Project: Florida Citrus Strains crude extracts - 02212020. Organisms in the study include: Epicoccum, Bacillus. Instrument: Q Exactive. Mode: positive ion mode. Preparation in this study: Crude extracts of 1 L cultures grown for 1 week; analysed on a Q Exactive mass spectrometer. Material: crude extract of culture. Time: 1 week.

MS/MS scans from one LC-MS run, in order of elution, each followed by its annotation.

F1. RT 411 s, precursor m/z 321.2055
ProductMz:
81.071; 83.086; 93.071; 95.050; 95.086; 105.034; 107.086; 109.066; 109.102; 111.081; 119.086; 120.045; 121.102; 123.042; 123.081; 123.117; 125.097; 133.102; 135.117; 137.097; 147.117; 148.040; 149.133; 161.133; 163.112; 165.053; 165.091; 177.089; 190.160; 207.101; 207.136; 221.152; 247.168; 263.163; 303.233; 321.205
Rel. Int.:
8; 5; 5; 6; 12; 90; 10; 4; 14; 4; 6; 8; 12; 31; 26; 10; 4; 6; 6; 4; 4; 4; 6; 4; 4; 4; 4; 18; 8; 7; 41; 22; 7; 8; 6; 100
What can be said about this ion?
The ion is C17H30NaO4+. This ion alone may not settle the call. Confidence 0.94.
Peak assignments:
321.205 = C17H30NaO4+ (precursor)
263.163 = C14H24NaO3+ loss of C3H6O
247.168 = C14H24NaO2+ loss of C3H6O2
221.152 = C12H22NaO2+
207.136 = C11H20NaO2+
207.101 = C10H16NaO3+
177.089 = C9H14NaO2+
165.091 = C10H13O2+
165.053 = C7H10NaO3+
161.133 = C12H17+
149.133 = C11H17+
147.117 = C11H15+
137.097 = C9H13O+
135.117 = C10H15+
133.102 = C10H13+
125.097 = C8H13O+
123.117 = C9H15+
123.081 = C8H11O+
123.042 = C5H8NaO2+
121.102 = C9H13+
119.086 = C9H11+
109.102 = C8H13+
109.066 = C7H9O+
107.086 = C8H11+
105.034 = C7H5O+
95.086 = C7H11+
95.050 = C6H7O+
93.071 = C7H9+
83.086 = C6H11+
81.071 = C6H9+

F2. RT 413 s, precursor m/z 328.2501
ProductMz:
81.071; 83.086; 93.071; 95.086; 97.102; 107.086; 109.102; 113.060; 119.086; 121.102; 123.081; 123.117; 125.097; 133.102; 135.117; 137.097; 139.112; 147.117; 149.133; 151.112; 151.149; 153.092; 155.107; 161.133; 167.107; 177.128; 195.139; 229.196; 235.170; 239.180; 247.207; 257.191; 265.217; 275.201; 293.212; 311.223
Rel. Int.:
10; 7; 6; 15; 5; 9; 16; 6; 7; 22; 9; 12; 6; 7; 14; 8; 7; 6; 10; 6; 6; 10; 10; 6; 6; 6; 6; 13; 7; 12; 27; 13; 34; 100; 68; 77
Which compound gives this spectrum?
Likely formula C18H30O4 ([M+NH4]+, ion C18H34NO4+). Confidence 0.96.
Peak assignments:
311.223 = C18H31O4+ loss of NH3
293.212 = C18H29O3+ loss of H2O + NH3
275.201 = C18H27O2+ loss of 2 H2O + NH3
265.217 = C17H29O2+ loss of CH5NO2
257.191 = C18H25O+ loss of H9NO3
247.207 = C17H27O+ loss of CH7NO3
239.180 = C18H23+ loss of H11NO4
235.170 = C15H23O2+ loss of C3H11NO2
229.196 = C17H25+ loss of CH9NO4
195.139 = C12H19O2+
177.128 = C12H17O+
167.107 = C10H15O2+
161.133 = C12H17+
155.107 = C9H15O2+
153.092 = C9H13O2+
151.149 = C11H19+
151.112 = C10H15O+
149.133 = C11H17+
147.117 = C11H15+
139.112 = C9H15O+
137.097 = C9H13O+
135.117 = C10H15+
133.102 = C10H13+
125.097 = C8H13O+
123.117 = C9H15+
123.081 = C8H11O+
121.102 = C9H13+
119.086 = C9H11+
113.060 = C6H9O2+
109.102 = C8H13+
107.086 = C8H11+
97.102 = C7H13+
95.086 = C7H11+
93.071 = C7H9+
83.086 = C6H11+
81.071 = C6H9+

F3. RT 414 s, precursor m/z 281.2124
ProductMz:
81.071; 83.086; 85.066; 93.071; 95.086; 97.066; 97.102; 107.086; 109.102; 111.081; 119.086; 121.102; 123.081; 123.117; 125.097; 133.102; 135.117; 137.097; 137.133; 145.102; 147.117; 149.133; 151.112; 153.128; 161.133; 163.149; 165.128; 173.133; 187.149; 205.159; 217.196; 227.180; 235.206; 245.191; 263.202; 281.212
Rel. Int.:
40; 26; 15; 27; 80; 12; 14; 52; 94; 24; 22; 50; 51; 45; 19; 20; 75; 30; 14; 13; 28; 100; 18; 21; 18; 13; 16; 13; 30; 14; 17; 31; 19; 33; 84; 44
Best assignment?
The ion is C17H29O3+. Confidence 1.00.
Peak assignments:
281.212 = C17H29O3+ (precursor)
263.202 = C17H27O2+ loss of H2O
245.191 = C17H25O+ loss of 2 H2O
235.206 = C16H27O+ loss of CH2O2
227.180 = C17H23+ loss of 3 H2O
217.196 = C16H25+ loss of CH2O2 + H2O
205.159 = C14H21O+ loss of C3H8O2
187.149 = C14H19+ loss of C3H10O3
165.128 = C11H17O+
163.149 = C12H19+
161.133 = C12H17+
153.128 = C10H17O+
151.112 = C10H15O+
149.133 = C11H17+
147.117 = C11H15+
145.102 = C11H13+
137.133 = C10H17+
137.097 = C9H13O+
135.117 = C10H15+
133.102 = C10H13+
125.097 = C8H13O+
123.117 = C9H15+
123.081 = C8H11O+
121.102 = C9H13+
119.086 = C9H11+
111.081 = C7H11O+
109.102 = C8H13+
107.086 = C8H11+
97.102 = C7H13+
97.066 = C6H9O+
95.086 = C7H11+
93.071 = C7H9+
85.066 = C5H9O+
83.086 = C6H11+
81.071 = C6H9+

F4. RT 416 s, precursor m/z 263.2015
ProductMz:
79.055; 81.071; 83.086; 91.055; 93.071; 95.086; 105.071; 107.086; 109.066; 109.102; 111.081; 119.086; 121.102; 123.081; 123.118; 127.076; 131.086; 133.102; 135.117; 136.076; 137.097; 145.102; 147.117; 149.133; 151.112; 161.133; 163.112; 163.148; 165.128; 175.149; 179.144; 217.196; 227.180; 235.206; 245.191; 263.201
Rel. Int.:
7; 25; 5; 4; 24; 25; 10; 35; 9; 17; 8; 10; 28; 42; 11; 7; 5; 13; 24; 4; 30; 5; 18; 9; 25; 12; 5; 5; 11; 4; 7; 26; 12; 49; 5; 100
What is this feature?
The ion is C17H27O2+. Confidence 1.00. May be an in-source fragment of F3.
Peak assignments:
263.201 = C17H27O2+ (precursor)
245.191 = C17H25O+ loss of H2O
235.206 = C16H27O+ loss of CO
227.180 = C17H23+ loss of 2 H2O
217.196 = C16H25+ loss of CH2O2
179.144 = C12H19O+ loss of C5H8O
175.149 = C13H19+ loss of C4H8O2
165.128 = C11H17O+ loss of C6H10O
163.148 = C12H19+
163.112 = C11H15O+
161.133 = C12H17+
151.112 = C10H15O+
149.133 = C11H17+
147.117 = C11H15+
145.102 = C11H13+
137.097 = C9H13O+
135.117 = C10H15+
133.102 = C10H13+
131.086 = C10H11+
127.076 = C7H11O2+
123.118 = C9H15+
123.081 = C8H11O+
121.102 = C9H13+
119.086 = C9H11+
111.081 = C7H11O+
109.102 = C8H13+
109.066 = C7H9O+
107.086 = C8H11+
105.071 = C8H9+
95.086 = C7H11+
93.071 = C7H9+
91.055 = C7H7+
83.086 = C6H11+
81.071 = C6H9+
79.055 = C6H7+

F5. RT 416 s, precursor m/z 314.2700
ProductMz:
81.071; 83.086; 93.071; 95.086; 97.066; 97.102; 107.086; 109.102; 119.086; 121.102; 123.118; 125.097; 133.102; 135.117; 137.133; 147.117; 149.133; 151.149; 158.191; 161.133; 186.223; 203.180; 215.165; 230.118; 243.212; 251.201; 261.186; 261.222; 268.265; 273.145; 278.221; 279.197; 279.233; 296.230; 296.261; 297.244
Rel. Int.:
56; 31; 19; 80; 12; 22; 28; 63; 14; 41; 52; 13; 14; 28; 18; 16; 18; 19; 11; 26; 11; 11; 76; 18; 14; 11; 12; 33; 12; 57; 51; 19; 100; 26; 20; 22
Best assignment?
Likely formula C18H32O3 ([M+NH4]+, ion C18H36NO3+). Confidence 0.93.
Peak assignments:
297.244 = C18H33O3+ loss of NH3
296.261 = C18H34NO2+ loss of H2O
279.233 = C18H31O2+ loss of H2O + NH3
268.265 = C17H34NO+ loss of CH2O2
261.222 = C18H29O+ loss of 2 H2O + NH3
251.201 = C16H27O2+ loss of C2H9NO
243.212 = C18H27+ loss of H9NO3
215.165 = C12H23O3+ loss of C6H13N
203.180 = C15H23+
186.223 = C12H28N+
161.133 = C12H17+
158.191 = C10H24N+
151.149 = C11H19+
149.133 = C11H17+
147.117 = C11H15+
137.133 = C10H17+
135.117 = C10H15+
133.102 = C10H13+
125.097 = C8H13O+
123.118 = C9H15+
121.102 = C9H13+
119.086 = C9H11+
109.102 = C8H13+
107.086 = C8H11+
97.102 = C7H13+
97.066 = C6H9O+
95.086 = C7H11+
93.071 = C7H9+
83.086 = C6H11+
81.071 = C6H9+

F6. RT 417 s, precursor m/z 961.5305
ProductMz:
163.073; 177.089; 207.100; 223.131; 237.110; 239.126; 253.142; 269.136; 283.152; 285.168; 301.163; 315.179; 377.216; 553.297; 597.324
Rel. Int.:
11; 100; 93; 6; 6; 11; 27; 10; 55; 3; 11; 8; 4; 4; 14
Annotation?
Not annotated.

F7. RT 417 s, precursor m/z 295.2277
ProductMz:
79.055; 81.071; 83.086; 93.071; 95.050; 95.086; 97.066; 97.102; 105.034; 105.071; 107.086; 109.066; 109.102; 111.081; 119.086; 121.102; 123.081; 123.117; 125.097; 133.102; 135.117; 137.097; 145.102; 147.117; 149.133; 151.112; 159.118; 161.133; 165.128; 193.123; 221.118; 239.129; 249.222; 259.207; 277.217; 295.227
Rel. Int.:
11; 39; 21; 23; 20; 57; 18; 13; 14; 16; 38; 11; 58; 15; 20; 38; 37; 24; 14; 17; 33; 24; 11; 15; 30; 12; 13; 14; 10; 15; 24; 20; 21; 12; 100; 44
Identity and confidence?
The ion is C18H31O3+. Confidence 1.00.
Peak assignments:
295.227 = C18H31O3+ (precursor)
277.217 = C18H29O2+ loss of H2O
259.207 = C18H27O+ loss of 2 H2O
249.222 = C17H29O+ loss of CH2O2
193.123 = C12H17O2+
165.128 = C11H17O+
161.133 = C12H17+
159.118 = C12H15+
151.112 = C10H15O+
149.133 = C11H17+
147.117 = C11H15+
145.102 = C11H13+
137.097 = C9H13O+
135.117 = C10H15+
133.102 = C10H13+
125.097 = C8H13O+
123.117 = C9H15+
123.081 = C8H11O+
121.102 = C9H13+
119.086 = C9H11+
111.081 = C7H11O+
109.102 = C8H13+
109.066 = C7H9O+
107.086 = C8H11+
105.071 = C8H9+
105.034 = C7H5O+
97.102 = C7H13+
97.066 = C6H9O+
95.086 = C7H11+
95.050 = C6H7O+
93.071 = C7H9+
83.086 = C6H11+
81.071 = C6H9+
79.055 = C6H7+

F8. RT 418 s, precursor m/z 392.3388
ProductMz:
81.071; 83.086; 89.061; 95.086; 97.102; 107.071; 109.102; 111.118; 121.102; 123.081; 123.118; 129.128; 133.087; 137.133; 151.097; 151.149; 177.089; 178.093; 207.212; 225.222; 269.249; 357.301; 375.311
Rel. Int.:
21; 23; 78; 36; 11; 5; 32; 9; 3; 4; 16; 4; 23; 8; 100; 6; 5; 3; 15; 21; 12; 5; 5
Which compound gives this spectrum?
Likely formula C21H42O5 ([M+NH4]+, ion C21H46NO5+). Confidence 0.96.
Peak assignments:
375.311 = C21H43O5+ loss of NH3
357.301 = C21H41O4+ loss of H2O + NH3
207.212 = C15H27+
151.149 = C11H19+
151.097 = C6H15O4+
137.133 = C10H17+
123.118 = C9H15+
111.118 = C8H15+
109.102 = C8H13+
107.071 = C4H11O3+
97.102 = C7H13+
95.086 = C7H11+
83.086 = C6H11+
81.071 = C6H9+

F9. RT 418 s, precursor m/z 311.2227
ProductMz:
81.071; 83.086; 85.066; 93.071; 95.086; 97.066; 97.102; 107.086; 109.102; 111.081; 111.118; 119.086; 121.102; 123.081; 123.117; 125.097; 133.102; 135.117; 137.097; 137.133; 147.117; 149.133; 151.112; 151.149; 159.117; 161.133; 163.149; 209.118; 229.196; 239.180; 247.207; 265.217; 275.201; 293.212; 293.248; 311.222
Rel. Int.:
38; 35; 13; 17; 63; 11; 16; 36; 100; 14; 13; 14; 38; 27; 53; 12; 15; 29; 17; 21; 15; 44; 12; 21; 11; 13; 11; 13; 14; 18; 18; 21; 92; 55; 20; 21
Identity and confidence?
The ion is C18H31O4+. Confidence 1.00.
Peak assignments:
311.222 = C18H31O4+ (precursor)
293.212 = C18H29O3+ loss of H2O
275.201 = C18H27O2+ loss of 2 H2O
265.217 = C17H29O2+ loss of CH2O2
247.207 = C17H27O+ loss of CH2O2 + H2O
239.180 = C18H23+ loss of H8O4
229.196 = C17H25+ loss of CH6O4
209.118 = C12H17O3+
163.149 = C12H19+
161.133 = C12H17+
159.117 = C12H15+
151.149 = C11H19+
151.112 = C10H15O+
149.133 = C11H17+
147.117 = C11H15+
137.133 = C10H17+
137.097 = C9H13O+
135.117 = C10H15+
133.102 = C10H13+
125.097 = C8H13O+
123.117 = C9H15+
123.081 = C8H11O+
121.102 = C9H13+
119.086 = C9H11+
111.118 = C8H15+
111.081 = C7H11O+
109.102 = C8H13+
107.086 = C8H11+
97.102 = C7H13+
97.066 = C6H9O+
95.086 = C7H11+
93.071 = C7H9+
85.066 = C5H9O+
83.086 = C6H11+
81.071 = C6H9+

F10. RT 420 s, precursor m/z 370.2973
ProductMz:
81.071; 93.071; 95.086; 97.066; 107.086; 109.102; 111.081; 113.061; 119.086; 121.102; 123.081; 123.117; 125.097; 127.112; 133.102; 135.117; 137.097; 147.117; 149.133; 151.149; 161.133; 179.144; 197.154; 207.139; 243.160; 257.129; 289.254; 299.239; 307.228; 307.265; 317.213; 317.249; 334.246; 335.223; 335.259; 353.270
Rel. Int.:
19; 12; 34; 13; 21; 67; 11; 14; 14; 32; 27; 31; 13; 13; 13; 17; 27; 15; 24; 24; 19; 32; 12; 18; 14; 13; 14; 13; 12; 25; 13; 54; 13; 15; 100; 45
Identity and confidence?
Ion formula probably C21H40NO4+. Confidence 0.83.
Peak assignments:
353.270 = C21H37O4+ loss of NH3
335.259 = C21H35O3+ loss of H2O + NH3
317.249 = C21H33O2+ loss of 2 H2O + NH3
307.265 = C20H35O2+ loss of CH5NO2
307.228 = C19H31O3+ loss of C2H9NO
299.239 = C21H31O+ loss of H9NO3
289.254 = C20H33O+ loss of CH7NO3
243.160 = C13H23O4+
197.154 = C12H21O2+
179.144 = C12H19O+
161.133 = C12H17+
151.149 = C11H19+
149.133 = C11H17+
147.117 = C11H15+
137.097 = C9H13O+
135.117 = C10H15+
133.102 = C10H13+
127.112 = C8H15O+
125.097 = C8H13O+
123.117 = C9H15+
123.081 = C8H11O+
121.102 = C9H13+
119.086 = C9H11+
113.061 = C6H9O2+
111.081 = C7H11O+
109.102 = C8H13+
107.086 = C8H11+
97.066 = C6H9O+
95.086 = C7H11+
93.071 = C7H9+
81.071 = C6H9+

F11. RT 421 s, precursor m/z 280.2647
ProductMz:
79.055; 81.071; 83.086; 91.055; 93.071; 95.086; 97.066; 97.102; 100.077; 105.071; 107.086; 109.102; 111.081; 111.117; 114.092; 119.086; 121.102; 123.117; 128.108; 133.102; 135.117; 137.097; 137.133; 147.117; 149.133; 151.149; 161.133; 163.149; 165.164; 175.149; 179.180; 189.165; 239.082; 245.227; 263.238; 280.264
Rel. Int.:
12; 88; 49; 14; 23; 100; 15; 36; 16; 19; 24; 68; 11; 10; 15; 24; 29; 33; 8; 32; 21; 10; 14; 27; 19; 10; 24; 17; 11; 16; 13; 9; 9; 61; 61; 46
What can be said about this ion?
The ion is C18H34NO+. Class: Fatty Acyls. Confidence 0.99.
Peak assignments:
280.264 = C18H34NO+ (precursor)
263.238 = C18H31O+ loss of NH3
245.227 = C18H29+ loss of H2O + NH3
179.180 = C13H23+
165.164 = C12H21+
163.149 = C12H19+
151.149 = C11H19+
149.133 = C11H17+
147.117 = C11H15+
137.133 = C10H17+
137.097 = C9H13O+
135.117 = C10H15+
133.102 = C10H13+
128.108 = C7H14NO+
123.117 = C9H15+
121.102 = C9H13+
119.086 = C9H11+
114.092 = C6H12NO+
111.117 = C8H15+
111.081 = C7H11O+
109.102 = C8H13+
107.086 = C8H11+
105.071 = C8H9+
100.077 = C5H10NO+
97.102 = C7H13+
97.066 = C6H9O+
95.086 = C7H11+
93.071 = C7H9+
91.055 = C7H7+
83.086 = C6H11+
81.071 = C6H9+
79.055 = C6H7+

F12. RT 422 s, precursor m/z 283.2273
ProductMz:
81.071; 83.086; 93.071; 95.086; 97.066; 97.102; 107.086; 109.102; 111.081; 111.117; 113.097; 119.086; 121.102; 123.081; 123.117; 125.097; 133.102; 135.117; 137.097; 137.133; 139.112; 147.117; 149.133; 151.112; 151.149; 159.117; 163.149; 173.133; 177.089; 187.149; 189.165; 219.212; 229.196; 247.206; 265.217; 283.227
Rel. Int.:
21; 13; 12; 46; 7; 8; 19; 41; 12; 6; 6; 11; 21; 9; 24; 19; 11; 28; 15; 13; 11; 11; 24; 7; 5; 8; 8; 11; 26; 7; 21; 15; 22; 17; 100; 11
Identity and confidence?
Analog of FA 18:2;O; mass difference -14.0157, -CH2. 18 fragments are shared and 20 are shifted. Ion C17H31O3+, neutral C17H30O3. Probably one CH2 fewer (demethylated form or lower homolog); the site is not known. The formula is firmer than the structure.
Peak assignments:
283.227 = C17H31O3+ (precursor)
265.217 = C17H29O2+ loss of H2O
247.206 = C17H27O+ loss of 2 H2O
229.196 = C17H25+ loss of 3 H2O
219.212 = C16H27+ loss of CH2O2 + H2O
187.149 = C14H19+ loss of C3H12O3
163.149 = C12H19+
151.149 = C11H19+
151.112 = C10H15O+
149.133 = C11H17+
147.117 = C11H15+
139.112 = C9H15O+
137.133 = C10H17+
137.097 = C9H13O+
135.117 = C10H15+
133.102 = C10H13+
125.097 = C8H13O+
123.117 = C9H15+
121.102 = C9H13+
119.086 = C9H11+
113.097 = C7H13O+
111.081 = C7H11O+
109.102 = C8H13+
107.086 = C8H11+
97.102 = C7H13+
97.066 = C6H9O+
95.086 = C7H11+
93.071 = C7H9+
83.086 = C6H11+
81.071 = C6H9+

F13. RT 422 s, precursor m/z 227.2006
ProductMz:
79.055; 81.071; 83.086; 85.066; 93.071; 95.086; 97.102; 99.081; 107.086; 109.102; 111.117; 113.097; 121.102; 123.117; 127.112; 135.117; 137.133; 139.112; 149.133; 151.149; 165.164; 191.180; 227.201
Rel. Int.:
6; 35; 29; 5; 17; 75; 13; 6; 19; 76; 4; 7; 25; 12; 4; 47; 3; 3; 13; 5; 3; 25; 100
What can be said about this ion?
Likely formula C14H26O2 ([M+H]+, ion C14H27O2+). Confidence 0.90.
Peak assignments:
227.201 = C14H27O2+ (precursor)
191.180 = C14H23+ loss of 2 H2O
165.164 = C12H21+ loss of C2H6O2
151.149 = C11H19+ loss of C3H8O2
149.133 = C11H17+ loss of C3H10O2
127.112 = C8H15O+
123.117 = C9H15+
121.102 = C9H13+
113.097 = C7H13O+
111.117 = C8H15+
109.102 = C8H13+
107.086 = C8H11+
99.081 = C6H11O+
97.102 = C7H13+
95.086 = C7H11+
93.071 = C7H9+
85.066 = C5H9O+
83.086 = C6H11+
81.071 = C6H9+
79.055 = C6H7+
Structure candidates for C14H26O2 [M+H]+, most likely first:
14-hydroxytetradec-9-en-2-one, CC(=O)CCCCCCC=CCCCCO, p=26%
something else, p=74%

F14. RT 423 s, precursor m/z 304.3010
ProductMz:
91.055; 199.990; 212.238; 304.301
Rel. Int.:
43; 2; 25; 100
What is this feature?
The ion is C21H38N+. Class: Benzene and substituted derivatives. Confidence 1.00.
Peak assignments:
304.301 = C21H38N+ (precursor)
212.238 = C14H30N+ loss of C7H8
91.055 = C7H7+

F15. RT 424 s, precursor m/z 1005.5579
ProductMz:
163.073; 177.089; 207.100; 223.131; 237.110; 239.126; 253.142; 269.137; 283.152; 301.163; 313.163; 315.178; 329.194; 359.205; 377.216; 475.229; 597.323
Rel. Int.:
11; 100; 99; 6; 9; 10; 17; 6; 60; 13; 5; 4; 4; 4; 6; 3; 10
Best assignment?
No annotation.

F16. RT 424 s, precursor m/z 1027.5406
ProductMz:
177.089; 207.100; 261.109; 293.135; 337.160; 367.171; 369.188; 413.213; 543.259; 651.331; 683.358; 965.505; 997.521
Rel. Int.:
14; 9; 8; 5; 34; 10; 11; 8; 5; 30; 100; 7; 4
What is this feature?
Not annotated.

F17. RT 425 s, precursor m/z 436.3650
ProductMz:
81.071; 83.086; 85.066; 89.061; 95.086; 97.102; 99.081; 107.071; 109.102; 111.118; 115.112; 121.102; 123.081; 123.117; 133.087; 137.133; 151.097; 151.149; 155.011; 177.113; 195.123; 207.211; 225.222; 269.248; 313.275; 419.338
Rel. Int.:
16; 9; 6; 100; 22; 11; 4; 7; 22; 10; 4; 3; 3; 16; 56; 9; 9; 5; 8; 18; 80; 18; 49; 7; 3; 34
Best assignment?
Ion formula probably C23H50NO6+. Confidence 0.81.
Peak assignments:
419.338 = C23H47O6+ loss of NH3
225.222 = C15H29O+
207.211 = C15H27+
195.123 = C8H19O5+
151.149 = C11H19+
151.097 = C6H15O4+
137.133 = C10H17+
123.117 = C9H15+
115.112 = C7H15O+
111.118 = C8H15+
109.102 = C8H13+
107.071 = C4H11O3+
99.081 = C6H11O+
97.102 = C7H13+
95.086 = C7H11+
85.066 = C5H9O+
83.086 = C6H11+
81.071 = C6H9+

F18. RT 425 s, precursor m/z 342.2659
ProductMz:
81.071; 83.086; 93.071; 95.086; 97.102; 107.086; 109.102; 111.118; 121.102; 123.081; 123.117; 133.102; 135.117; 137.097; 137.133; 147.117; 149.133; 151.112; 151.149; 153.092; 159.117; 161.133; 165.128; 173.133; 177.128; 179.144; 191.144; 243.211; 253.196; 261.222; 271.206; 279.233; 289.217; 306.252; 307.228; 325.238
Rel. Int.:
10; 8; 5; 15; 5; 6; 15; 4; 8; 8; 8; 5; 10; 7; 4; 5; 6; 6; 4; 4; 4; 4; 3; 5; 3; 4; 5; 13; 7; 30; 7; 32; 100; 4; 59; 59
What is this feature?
Likely formula C19H32O4 ([M+NH4]+, ion C19H36NO4+). Confidence 0.95.
Peak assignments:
325.238 = C19H33O4+ loss of NH3
307.228 = C19H31O3+ loss of H2O + NH3
289.217 = C19H29O2+ loss of 2 H2O + NH3
279.233 = C18H31O2+ loss of CH5NO2
271.206 = C19H27O+ loss of H9NO3
261.222 = C18H29O+ loss of CH7NO3
253.196 = C19H25+ loss of H11NO4
243.211 = C18H27+ loss of CH9NO4
179.144 = C12H19O+
173.133 = C13H17+
161.133 = C12H17+
159.117 = C12H15+
151.112 = C10H15O+
149.133 = C11H17+
147.117 = C11H15+
137.097 = C9H13O+
135.117 = C10H15+
133.102 = C10H13+
123.117 = C9H15+
123.081 = C8H11O+
121.102 = C9H13+
109.102 = C8H13+
107.086 = C8H11+
97.102 = C7H13+
95.086 = C7H11+
93.071 = C7H9+
83.086 = C6H11+
81.071 = C6H9+
